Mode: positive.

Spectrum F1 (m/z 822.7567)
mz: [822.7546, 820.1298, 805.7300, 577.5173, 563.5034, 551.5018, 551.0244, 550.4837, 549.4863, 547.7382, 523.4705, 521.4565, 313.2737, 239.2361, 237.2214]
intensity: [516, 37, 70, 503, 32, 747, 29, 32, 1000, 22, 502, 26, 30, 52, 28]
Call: Fragment formulas: 551.5018 C35H67O4+, 549.4863 C35H65O4+. [M+NH4]+ of TG 48:1, C51H96O6 (rule-based lipid annotation). Elutes at 615 s.

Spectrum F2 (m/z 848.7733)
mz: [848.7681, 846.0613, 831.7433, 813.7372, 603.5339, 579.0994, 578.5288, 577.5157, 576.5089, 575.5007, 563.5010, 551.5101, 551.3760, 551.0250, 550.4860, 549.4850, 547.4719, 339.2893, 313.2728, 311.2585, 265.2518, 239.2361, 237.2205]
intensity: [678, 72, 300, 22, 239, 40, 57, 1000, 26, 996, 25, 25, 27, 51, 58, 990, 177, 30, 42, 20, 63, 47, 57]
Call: Fragments: 831.7433 C53H99O6+, 603.5339 C39H71O4+, 577.5157 C37H69O4+, 575.5007 C37H67O4+, 549.4850 C35H65O4+, 547.4719 C35H63O4+. [M+NH4]+ of TG 50:2, C53H98O6 (rule-based lipid annotation). Elutes at 618 s.

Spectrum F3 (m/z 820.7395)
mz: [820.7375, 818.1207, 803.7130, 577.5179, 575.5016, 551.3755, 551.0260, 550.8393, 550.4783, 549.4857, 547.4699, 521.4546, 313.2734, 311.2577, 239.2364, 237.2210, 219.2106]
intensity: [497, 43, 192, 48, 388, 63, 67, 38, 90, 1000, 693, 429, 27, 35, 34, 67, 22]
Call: Assigned ions: 549.4857 C35H65O4+, 547.4699 C35H63O4+, 521.4546 C33H61O4+. Lipid: TG 48:2 (C51H94O6, [M+NH4]+). Elutes at 603 s.

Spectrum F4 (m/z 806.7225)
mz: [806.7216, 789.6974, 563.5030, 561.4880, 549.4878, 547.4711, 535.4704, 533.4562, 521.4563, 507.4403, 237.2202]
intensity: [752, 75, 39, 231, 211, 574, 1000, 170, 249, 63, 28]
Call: Fragment formulas: 547.4711 C35H63O4+, 535.4704 C34H63O4+, 521.4563 C33H61O4+. [M+NH4]+ of TG 47:2, C50H92O6 (rule-based lipid annotation). Only the total of carbons and double bonds is known. Elutes at 595 s.

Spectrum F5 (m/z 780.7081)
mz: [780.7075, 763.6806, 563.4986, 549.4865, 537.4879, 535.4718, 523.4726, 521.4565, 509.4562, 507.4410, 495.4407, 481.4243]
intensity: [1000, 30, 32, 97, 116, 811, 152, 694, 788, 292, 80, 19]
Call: [M+NH4]+ of TG 45:1, C48H90O6 (rule-based lipid annotation). Only the total of carbons and double bonds is known. Elutes at 595 s.

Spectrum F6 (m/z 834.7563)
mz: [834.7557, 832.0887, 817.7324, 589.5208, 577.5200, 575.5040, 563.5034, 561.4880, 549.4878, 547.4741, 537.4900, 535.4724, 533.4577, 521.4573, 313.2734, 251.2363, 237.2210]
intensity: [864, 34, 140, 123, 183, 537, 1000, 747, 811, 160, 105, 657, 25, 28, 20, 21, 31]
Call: Peaks explained: 563.5034 C36H67O4+, 561.4880 C36H65O4+, 549.4878 C35H65O4+. triacylglycerol; TG 49:2; C52H96O6; [M+NH4]+. Sum composition; the individual chains are not resolved. Elutes at 614 s.

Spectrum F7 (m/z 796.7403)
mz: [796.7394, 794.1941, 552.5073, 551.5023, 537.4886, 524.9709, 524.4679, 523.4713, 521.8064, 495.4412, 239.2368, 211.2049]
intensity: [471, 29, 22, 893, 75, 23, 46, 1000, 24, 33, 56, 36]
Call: Fragments: 551.5023 C35H67O4+, 537.4886 C34H65O4+, 523.4713 C33H63O4+. [M+NH4]+ of TG 46:0, C49H94O6 (rule-based lipid annotation). Sum composition; the individual chains are not resolved. Elutes at 615 s.

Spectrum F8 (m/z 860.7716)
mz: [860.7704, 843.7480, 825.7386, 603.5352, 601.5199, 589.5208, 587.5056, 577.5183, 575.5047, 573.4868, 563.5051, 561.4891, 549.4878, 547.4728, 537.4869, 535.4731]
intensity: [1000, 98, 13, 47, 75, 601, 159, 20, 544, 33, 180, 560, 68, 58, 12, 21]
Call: Fragments: 589.5208 C38H69O4+, 575.5047 C37H67O4+, 563.5051 C36H67O4+, 561.4891 C36H65O4+. Lipid: TG 51:3 (C54H98O6, [M+NH4]+). Elutes at 616 s.

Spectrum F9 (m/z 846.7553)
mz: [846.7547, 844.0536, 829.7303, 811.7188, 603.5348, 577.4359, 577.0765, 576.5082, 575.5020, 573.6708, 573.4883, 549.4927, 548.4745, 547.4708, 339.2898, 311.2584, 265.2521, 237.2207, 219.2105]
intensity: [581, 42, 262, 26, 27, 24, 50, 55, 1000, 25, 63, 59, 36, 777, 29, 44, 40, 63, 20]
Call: Main product ions: 829.7303 C53H97O6+, 575.5020 C37H67O4+, 573.4883 C37H65O4+, 547.4708 C35H63O4+. [M+NH4]+ of TG 50:3, C53H96O6 (rule-based lipid annotation). Only the total of carbons and double bonds is known. Elutes at 605 s.

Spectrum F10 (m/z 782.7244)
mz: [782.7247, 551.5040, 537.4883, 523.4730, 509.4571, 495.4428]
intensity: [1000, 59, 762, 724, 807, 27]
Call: Fragment formulas: 537.4883 C34H65O4+, 523.4730 C33H63O4+, 509.4571 C32H61O4+. [M+NH4]+ of TG 45:0, C48H92O6 (rule-based lipid annotation). Sum composition; the individual chains are not resolved. Elutes at 610 s.

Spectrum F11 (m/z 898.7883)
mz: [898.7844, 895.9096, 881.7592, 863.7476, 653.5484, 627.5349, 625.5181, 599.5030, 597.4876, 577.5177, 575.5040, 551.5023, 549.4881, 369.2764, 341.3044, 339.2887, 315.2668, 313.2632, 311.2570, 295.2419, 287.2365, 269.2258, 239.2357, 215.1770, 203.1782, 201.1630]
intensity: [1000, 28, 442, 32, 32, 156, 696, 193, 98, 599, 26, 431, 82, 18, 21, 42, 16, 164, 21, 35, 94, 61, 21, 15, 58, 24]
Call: Main product ions: 881.7592 C57H101O6+, 625.5181 C41H69O4+, 577.5177 C37H69O4+, 551.5023 C35H67O4+. Level 3: TG 54:5 | C57H100O6 | [M+NH4]+. Elutes at 619 s.

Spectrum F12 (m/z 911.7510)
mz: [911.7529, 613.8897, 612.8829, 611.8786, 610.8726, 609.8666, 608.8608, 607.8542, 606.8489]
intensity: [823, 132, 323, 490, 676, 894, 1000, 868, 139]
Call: Unassigned. Elutes at 625 s.

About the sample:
Source: Mus musculus
Study design: Macrophages from wild type and RAGE knockout mice were left untreated or exposed to BSA control, palmitate plus oleate, or conditioned media from adipocytes treated with BSA or palmitate plus oleate. The study examines how fatty acids and genotype affect macrophage lipid levels, with 4 replicates per group.
This injection: method: QTOF positive mode; genotype: RAGE knockout; treatment: adipocyte conditioned medium, BSA; material: macrophages
Study: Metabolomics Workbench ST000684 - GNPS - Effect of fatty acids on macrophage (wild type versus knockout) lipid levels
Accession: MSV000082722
